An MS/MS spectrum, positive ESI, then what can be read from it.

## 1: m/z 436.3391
(94.0205,5)
(95.0843,7) (C7H11+)
(109.1005,10) (C8H13+)
(113.1132,5)
(123.1168,6) (C9H15+)
(140.1067,8)
(149.0225,100) (C8H5O3+)
(167.0323,12) (C8H7O4+)
(190.9052,6)
(233.7331,5)
(250.8901,5)
(284.2155,5)
(317.8878,6)
(343.0000,7)
(380.1624,5)
(384.2789,5)
Result: Composition C26H46NO4+; not identified further. Class: Benzene and substituted derivatives. RT 33.5 min.
Ranked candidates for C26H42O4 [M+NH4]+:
0.13 Dinonyl phthalate, CCCCCCCCCOC(=O)c1ccccc1C(=O)OCCCCCCCCC
0.07 2-octadecoxycarbonylbenzoic acid, CCCCCCCCCCCCCCCCCCOC(=O)c1ccccc1C(=O)O
0.05 Octyl decyl phthalate, CCCCCCCCCCOC(=O)c1ccccc1C(=O)OCCCCCCCC
0.04 2-(16-methylheptadecan-7-yloxycarbonyl)benzoic acid, CCCCCCC(CCCCCCCCC(C)C)OC(=O)c1ccccc1C(=O)O
0.03 2-(2-methylheptadecan-4-yloxycarbonyl)benzoic acid, CCCCCCCCCCCCCC(CC(C)C)OC(=O)c1ccccc1C(=O)O
0.68 none of these

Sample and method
Species: Homo sapiens
Acquired on: LTQ Orbitrap Velos
Study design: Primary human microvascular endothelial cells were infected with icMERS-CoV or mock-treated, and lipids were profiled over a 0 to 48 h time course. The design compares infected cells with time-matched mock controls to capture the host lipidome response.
Time: 12 h
Material: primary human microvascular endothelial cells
Extract: MPLEx chloroform phase (lipids)
Method: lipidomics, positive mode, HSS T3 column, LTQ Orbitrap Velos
Treatment: mock infection
Title: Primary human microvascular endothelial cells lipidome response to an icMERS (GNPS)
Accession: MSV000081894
